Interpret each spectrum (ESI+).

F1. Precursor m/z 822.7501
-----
95.0849 ... 18 = C7H11+
109.1007 ... 13 = C8H13+
123.1165 ... 10 = C9H15+
211.2053 ... 10 = C14H27O+
239.2363 ... 11 = C16H31O+
495.4394 ... 10 = C31H59O4+
523.4704 ... 66 = C33H63O4+
549.4857 ... 100 = C35H65O4+
551.5015 ... 26 = C35H67O4+
577.5168 ... 80 = C37H69O4+
-----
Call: triacylglycerol; TG 48:1; C51H96O6; [M+NH4]+. Only the total of carbons and double bonds is known. Retention 4276 s.

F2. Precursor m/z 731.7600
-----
97.1005 ... 13 = C7H13+
109.1007 ... 25 = C8H13+
111.1163 ... 11 = C8H15+
123.1164 ... 18 = C9H15+
137.1320 ... 9 = C10H17+
149.1320 ... 18 = C11H17+
151.1476 ... 12 = C11H19+
191.1787 ... 10 = C14H23+
713.7501 ... 13 = C50H97O+ loss of H2O
731.7651 ... 100 = precursor
-----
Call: Level 4: C50H98O2 | [M+H]+. Retention 4261 s.

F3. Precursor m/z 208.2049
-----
100.1111 ... 1 = C6H14N+ loss of C8H12
182.1893 ... 1 = C12H24N+ loss of C2H2
208.2052 ... 100 = precursor
-----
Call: Ion formula C14H26N+; adduct and structure open. (p = 0.98). Retention 4943 s.

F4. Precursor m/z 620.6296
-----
95.0849 ... 6 = C7H11+
109.1007 ... 4 = C8H13+
282.3146 ... 12 = C19H40N+
298.3093 ... 99 = C19H40NO+
308.3300 ... 2
326.3406 ... 14 = C21H44NO+
338.3769 ... 45 = C23H48N+
354.3720 ... 100 = C23H48NO+
364.3925 ... 5 = C25H50N+
382.4030 ... 39 = C25H52NO+
-----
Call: Ion formula C41H82NO2+; adduct and structure open. (p = 0.97). Retention 4299 s.

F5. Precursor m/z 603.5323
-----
95.0850 ... 14 = C7H11+
97.1007 ... 8 = C7H13+
109.1008 ... 11 = C8H13+
111.1164 ... 6 = C8H15+
121.1008 ... 10 = C9H13+
135.1166 ... 12 = C10H15+
149.1321 ... 7 = C11H17+
247.2416 ... 8 = C18H31+
265.2519 ... 22 = C18H33O+
603.5328 ... 100 = precursor
-----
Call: C39H71O4+; most likely C39H72O5 as [M+H-H2O]+. No structure assigned. Likely class: Glycerolipids. (p = 0.96). Retention 4333 s.

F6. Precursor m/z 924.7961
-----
575.5574 ... 17
577.5335 ... 23 = C41H69O+
601.5371 ... 6 = C36H73O6+
603.5712 ... 12
625.5365 ... 32 = C38H73O6+
627.5389 ... 6
651.6010 ... 15
653.5787 ... 14
889.8062 ... 7
907.7928 ... 100 = C59H105NO5+•
-----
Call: Ion formula C59H106NO6+; adduct and structure open. Likely class: Glycerolipids. (p = 1.00). Retention 4273 s.

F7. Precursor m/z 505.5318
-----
95.0849 ... 19 = C7H11+
97.1005 ... 17 = C7H13+
99.0798 ... 9 = C6H11O+
109.1007 ... 33 = C8H13+
111.1163 ... 19 = C8H15+
123.1164 ... 35 = C9H15+
137.1320 ... 22 = C10H17+
151.1476 ... 27 = C11H19+
165.1632 ... 13 = C12H21+
505.5325 ... 100 = precursor
-----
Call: C35H69O+; most likely C35H68O as [M+H]+. No structure assigned. (p = 0.88). Retention 3989 s.
Structure candidates for C35H68O [M+H]+, most likely first: 7% pentatriacont-26-en-2-one, CCCCCCCCC=CCCCCCCCCCCCCCCCCCCCCCCCC(C)=O; 6% pentatriacont-9-en-18-one, CCCCCCCCC=CCCCCCCCC(=O)CCCCCCCCCCCCCCCCC; 87% not listed

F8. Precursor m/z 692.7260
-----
95.0850 ... 13 = C7H11+
97.1008 ... 15 = C7H13+
109.1006 ... 14 = C8H13+
184.0731 ... 19
324.3250 ... 50 = C21H42NO+
340.3567 ... 21 = C22H46NO+
352.3567 ... 100 = C23H46NO+
364.3927 ... 18 = C25H50N+
394.4021 ... 17 = C26H52NO+
674.7191 ... 19
-----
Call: Formula only (level 4): ion C46H94NO2+; adduct uncertain. Retention 4220 s.

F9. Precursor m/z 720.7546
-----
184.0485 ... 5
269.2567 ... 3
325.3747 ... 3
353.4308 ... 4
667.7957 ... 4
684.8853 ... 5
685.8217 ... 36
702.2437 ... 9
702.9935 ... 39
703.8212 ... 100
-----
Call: No annotation. Retention 4221 s.

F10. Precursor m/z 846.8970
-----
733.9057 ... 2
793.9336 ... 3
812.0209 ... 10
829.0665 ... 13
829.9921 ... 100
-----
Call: Unknown. Retention 4424 s.

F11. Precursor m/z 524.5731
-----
268.2990 ... 3
272.2941 ... 6 = C17H38NO+
282.3146 ... 100 = C19H40N+
286.3093 ... 5 = C18H40NO+
296.3302 ... 3
352.3926 ... 8 = C24H50N+ loss of C11H24O
354.4080 ... 2
394.4395 ... 7 = C27H56N+ loss of C8H18O
436.4860 ... 15 = C30H62N+ loss of C5H12O
524.5747 ... 59 = precursor
-----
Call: C35H74NO+; most likely C35H74NO as [M]+. No structure assigned. (p = 0.76). Retention 4360 s.

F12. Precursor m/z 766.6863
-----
95.0849 ... 18 = C7H11+
109.1007 ... 15 = C8H13+
211.2051 ... 14 = C14H27O+
467.4077 ... 43 = C29H55O4+
493.4238 ... 28 = C31H57O4+
495.4391 ... 52 = C31H59O4+
521.4547 ... 100 = C33H61O4+
523.4701 ... 10 = C33H63O4+
549.4855 ... 30 = C35H65O4+
577.5169 ... 13 = C37H69O4+ loss of C10H23NO2
-----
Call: Level 3: TG 44:1 | C47H88O6 | [M+NH4]+. Retention 4176 s.

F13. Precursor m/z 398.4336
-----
296.3306 ... 2
310.3459 ... 100 = C21H44N+ loss of C5H12O
311.3542 ... 4
312.3612 ... 9 = C21H46N+ loss of C5H10O
328.3563 ... 78 = C21H46NO+ loss of C5H10
338.3768 ... 8 = C23H48N+ loss of C3H8O
354.4075 ... 4
380.4228 ... 3
398.4341 ... 73 = precursor
-----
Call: Ion formula C26H56NO+; adduct and structure open. (p = 0.99). Retention 4033 s.

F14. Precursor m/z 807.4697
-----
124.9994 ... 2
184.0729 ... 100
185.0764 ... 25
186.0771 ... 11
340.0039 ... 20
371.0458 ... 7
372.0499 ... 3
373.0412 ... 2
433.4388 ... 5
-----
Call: Unknown. Retention 4026 s.

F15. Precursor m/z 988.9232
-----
95.0849 ... 26 = C7H11+
109.1006 ... 20 = C8H13+
577.5165 ... 24 = C37H69O4+
603.5315 ... 29 = C39H71O4+
605.5479 ... 26 = C39H73O4+
633.5790 ... 94 = C41H77O4+
661.6104 ... 32 = C43H81O4+
687.6242 ... 26 = C45H83O4+
689.6406 ... 100 = C45H85O4+
715.6573 ... 64 = C47H87O4+
-----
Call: [M+NH4]+ of TG 60:2, C63H118O6 (rule-based lipid annotation). Retention 4468 s.

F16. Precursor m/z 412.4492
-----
282.3148 ... 68 = C19H40N+ loss of C8H18O
283.3224 ... 10
284.3303 ... 31 = C19H42N+ loss of C8H16O
300.3251 ... 100 = C19H42NO+ loss of C8H16
368.4238 ... 4
412.4501 ... 84 = precursor
-----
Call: C27H58NO+; most likely C27H58NO as [M]+. No structure assigned. Likely class: Organonitrogen compounds. (p = 0.92). Retention 4061 s.

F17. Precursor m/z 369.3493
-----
109.1007 ... 6 = C8H13+
135.1164 ... 9 = C10H15+
147.1163 ... 13 = C11H15+
149.1320 ... 5 = C11H17+
161.1318 ... 12 = C12H17+
175.1474 ... 6 = C13H19+ loss of C14H26
215.1788 ... 6 = C16H23+ loss of C11H22
243.2099 ... 6 = C18H27+ loss of C9H18
259.2410 ... 6 = C19H31+ loss of C8H14
369.3503 ... 100 = precursor
-----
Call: Ion formula C27H45+; adduct and structure open. Likely class: Steroids and steroid derivatives. (p = 1.00). Retention 4408 s.

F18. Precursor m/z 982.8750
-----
95.0849 ... 38 = C7H11+
107.0851 ... 21 = C8H11+
109.1006 ... 35 = C8H13+
121.1007 ... 36 = C9H13+
135.1164 ... 31 = C10H15+
265.2519 ... 21 = C18H33O+
603.5330 ... 44 = C39H71O4+
631.5676 ... 33
655.5646 ... 32 = C43H75O4+
683.5953 ... 100 = C45H79O4+
-----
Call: triacylglycerol; TG 60:5; C63H112O6; [M+NH4]+. Only the total of carbons and double bonds is known. Retention 4382 s.

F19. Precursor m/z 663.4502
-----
439.2012 ... 20 = C26H32O4P+
495.2636 ... 100 = C30H40O4P+ loss of C12H24
551.3265 ... 43 = C34H48O4P+ loss of C8H16
607.3884 ... 9 = C38H56O4P+ loss of C4H8
-----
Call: Neutral formula C42H63O4P ([M+H]+); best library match Tris(2,4-di-tert-butylphenyl)phosphate, SMILES CC(C)(C)c1ccc(OP(=O)(Oc2ccc(C(C)(C)C)cc2C(C)(C)C)Oc2ccc(C(C)(C)C)cc2C(C)(C)C)c(C(C)(C)C)c1. Retention 4872 s.

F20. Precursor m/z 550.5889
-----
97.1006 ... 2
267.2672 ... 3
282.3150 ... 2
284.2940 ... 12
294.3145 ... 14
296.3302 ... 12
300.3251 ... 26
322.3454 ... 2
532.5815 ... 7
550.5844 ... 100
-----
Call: Not annotated. Retention 3998 s.

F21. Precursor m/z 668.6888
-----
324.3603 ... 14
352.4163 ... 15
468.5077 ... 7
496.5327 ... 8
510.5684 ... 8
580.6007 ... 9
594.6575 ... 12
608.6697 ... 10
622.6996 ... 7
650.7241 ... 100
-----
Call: Unknown. Retention 3957 s.

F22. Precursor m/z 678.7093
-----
155.1178 ... 1
323.3300 ... 2 = C22H43O+
336.3622 ... 1 = C23H46N+
340.3560 ... 2 = C22H46NO+
350.3770 ... 1 = C24H48N+
354.3719 ... 18 = C23H48NO+
356.3873 ... 1 = C23H50NO+
368.3874 ... 4 = C24H50NO+
660.6990 ... 19 = C45H90NO+ loss of H2O
678.7098 ... 100 = precursor
-----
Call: Ion formula C45H92NO2+; adduct and structure open. (p = 0.94). Retention 4193 s.

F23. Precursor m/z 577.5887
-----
95.0850 ... 94 = C7H11+
97.1006 ... 76 = C7H13+
109.1007 ... 97 = C8H13+
111.1163 ... 67 = C8H15+
121.1006 ... 49 = C9H13+
123.1164 ... 100 = C9H15+
137.1319 ... 52 = C10H17+
149.1320 ... 38 = C11H17+
151.1475 ... 31 = C11H19+
559.5801 ... 35 = C39H75O+ loss of H2O
-----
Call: C39H77O2+; most likely C39H76O2 as [M+H]+. No structure assigned. (p = 0.80). Retention 3960 s.

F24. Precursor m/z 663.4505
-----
439.2015 ... 20 = C26H32O4P+
495.2638 ... 100 = C30H40O4P+ loss of C12H24
551.3267 ... 49 = C34H48O4P+ loss of C8H16
607.3895 ... 11 = C38H56O4P+ loss of C4H8
-----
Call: [M+H]+ of Tris(2,4-di-tert-butylphenyl)phosphate (C42H63O4P); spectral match. CC(C)(C)c1ccc(OP(=O)(Oc2ccc(C(C)(C)C)cc2C(C)(C)C)Oc2ccc(C(C)(C)C)cc2C(C)(C)C)c(C(C)(C)C)c1. Retention 4946 s.

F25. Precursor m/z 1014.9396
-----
95.0850 ... 17 = C7H11+
97.1006 ... 12 = C7H13+
109.1007 ... 14 = C8H13+
121.1006 ... 13 = C9H13+
135.1164 ... 13 = C10H15+
293.2833 ... 14 = C20H37O+
321.3138 ... 15 = C22H41O+
659.5950 ... 87 = C43H79O4+
687.6259 ... 100 = C45H83O4+
715.6583 ... 44 = C47H87O4+
-----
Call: Lipid: TG 62:3 (C65H120O6, [M+NH4]+). Retention 4464 s.

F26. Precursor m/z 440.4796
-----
244.2626 ... 13 = C15H34NO+ loss of C14H28
254.2834 ... 4 = C17H36N+ loss of C12H26O
310.3459 ... 33 = C21H44N+ loss of C8H18O
311.3536 ... 6
312.3615 ... 14 = C21H46N+ loss of C8H16O
328.3562 ... 41 = C21H46NO+ loss of C8H16
338.3772 ... 2 = C23H48N+ loss of C6H14O
356.3876 ... 3 = C23H50NO+ loss of C6H12
384.4188 ... 4 = C25H54NO+ loss of C4H8
440.4810 ... 100 = precursor
-----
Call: Ion formula C29H62NO+; adduct and structure open. (p = 1.00). Retention 4179 s.

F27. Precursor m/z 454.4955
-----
216.2313 ... 18 = C13H30NO+
282.3145 ... 64 = C19H40N+ loss of C11H24O
283.3223 ... 8
284.3300 ... 37 = C19H42N+ loss of C11H22O
300.3249 ... 100 = C19H42NO+ loss of C11H22
410.4706 ... 3
454.4966 ... 74 = precursor
-----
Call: C30H64NO+; most likely C30H64NO as [M]+. No structure assigned. (p = 0.78). Retention 4188 s.

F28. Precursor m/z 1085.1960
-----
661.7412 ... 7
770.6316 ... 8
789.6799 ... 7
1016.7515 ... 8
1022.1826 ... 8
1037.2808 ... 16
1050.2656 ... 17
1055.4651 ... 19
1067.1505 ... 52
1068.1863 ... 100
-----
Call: Unassigned. Retention 4812 s.

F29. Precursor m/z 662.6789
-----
95.0848 ... 85 = C7H11+
97.1005 ... 57 = C7H13+
109.1007 ... 100 = C8H13+
111.1162 ... 37 = C8H15+
123.1163 ... 73 = C9H15+
137.1319 ... 26 = C10H17+
151.1480 ... 23 = C11H19+
284.2933 ... 30 = C18H38NO+
340.3559 ... 51 = C22H46NO+
644.6704 ... 93 = C44H86NO+ loss of H2O
-----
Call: Level 4: C44H88NO2+. Retention 4103 s.

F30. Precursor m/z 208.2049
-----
100.1114 ... 2 = C6H14N+ loss of C8H12
139.1228 ... 1
182.1902 ... 1 = C12H24N+ loss of C2H2
208.2051 ... 100 = precursor
-----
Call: Ion formula C14H26N+; adduct and structure open. (p = 0.99). Retention 4719 s.

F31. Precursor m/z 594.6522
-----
272.2940 ... 100 = C17H38NO+
282.3147 ... 10 = C19H40N+
300.3252 ... 29 = C19H42NO+
310.3460 ... 3
338.3770 ... 11 = C23H48N+
340.3928 ... 6 = C23H50N+
352.3929 ... 8 = C24H50N+
356.3877 ... 14 = C23H50NO+
394.4399 ... 4 = C27H56N+
594.6537 ... 21 = precursor
-----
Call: Ion formula C40H84NO+; adduct and structure open. Likely class: Organonitrogen compounds. (p = 0.97). Retention 4444 s.

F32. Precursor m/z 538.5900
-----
300.3251 ... 27 = C19H42NO+
338.3769 ... 44 = C23H48N+
342.3721 ... 5 = C22H48NO+ loss of C14H28
356.3876 ... 100 = C23H50NO+ loss of C13H26
366.4086 ... 4
384.4188 ... 36 = C25H54NO+ loss of C11H22
408.4556 ... 4
426.4654 ... 14 = C28H60NO+ loss of C8H16
482.5289 ... 4
538.5890 ... 7 = precursor
-----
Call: Ion formula C36H76NO+; adduct and structure open. (p = 0.96). Retention 4429 s.

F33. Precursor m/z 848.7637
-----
95.0850 ... 13 = C7H11+
109.1005 ... 11 = C8H13+
121.1010 ... 12 = C9H13+
123.1171 ... 11 = C9H15+
184.0724 ... 15
265.2501 ... 16
549.4857 ... 100 = C35H65O4+
575.5016 ... 37 = C37H67O4+
577.5163 ... 47 = C37H69O4+
603.5318 ... 27 = C39H71O4+
-----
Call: Level 3: TG 50:2 | C53H98O6 | [M+NH4]+. Sum composition; the individual chains are not resolved. Retention 4278 s.

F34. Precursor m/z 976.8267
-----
91.0536 ... 78 = C7H7+
93.0693 ... 80 = C7H9+
95.0849 ... 100 = C7H11+
105.0693 ... 64 = C8H9+
107.0849 ... 56 = C8H11+
109.1007 ... 59 = C8H13+
119.0851 ... 57 = C9H11+
121.1006 ... 76 = C9H13+
131.0851 ... 55 = C10H11+
133.1007 ... 58 = C10H13+
-----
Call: Best ion formula, uncertain: C63H110NO6+. Retention 4302 s.

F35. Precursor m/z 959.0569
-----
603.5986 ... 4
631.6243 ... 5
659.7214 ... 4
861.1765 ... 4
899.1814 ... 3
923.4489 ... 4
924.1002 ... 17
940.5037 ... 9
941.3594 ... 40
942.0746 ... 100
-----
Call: Not annotated. Retention 4575 s.

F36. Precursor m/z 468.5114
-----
272.2937 ... 3
282.3144 ... 6 = C19H40N+ loss of C12H26O
338.3769 ... 73 = C23H48N+ loss of C8H18O
339.3847 ... 5
340.3925 ... 35 = C23H50N+ loss of C8H16O
356.3875 ... 100 = C23H50NO+ loss of C8H16
412.4499 ... 11 = C27H58NO+ loss of C4H8
424.4854 ... 4 = C29H62N+ loss of C2H4O
468.5117 ... 77 = precursor
-----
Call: C31H66NO+; most likely C31H66NO as [M]+. No structure assigned. (p = 0.85). Retention 4256 s.

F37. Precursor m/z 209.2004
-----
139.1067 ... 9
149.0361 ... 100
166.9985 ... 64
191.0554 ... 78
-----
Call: No annotation. Retention 5074 s.

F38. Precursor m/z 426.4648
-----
324.3608 ... 2
338.3770 ... 89 = C23H48N+ loss of C5H12O
339.3847 ... 7
340.3928 ... 8 = C23H50N+ loss of C5H10O
356.3877 ... 65 = C23H50NO+ loss of C5H10
382.4398 ... 4 = C26H56N+ loss of C2H4O
426.4653 ... 100 = precursor
-----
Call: Ion formula C28H60NO+; adduct and structure open. Likely class: Organonitrogen compounds. (p = 0.98). Retention 4144 s.

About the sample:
Species: Homo sapiens
Mass spectrometer: LTQ Orbitrap Velos
Preparation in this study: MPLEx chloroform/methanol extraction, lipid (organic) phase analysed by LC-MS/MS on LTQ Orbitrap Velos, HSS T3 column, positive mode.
Run details: time: 48 h; treatment: mock infection; extract: MPLEx chloroform phase (lipids); method: lipidomics, positive mode, HSS T3 column, LTQ Orbitrap Velos; material: primary human microvascular endothelial cells
Dataset: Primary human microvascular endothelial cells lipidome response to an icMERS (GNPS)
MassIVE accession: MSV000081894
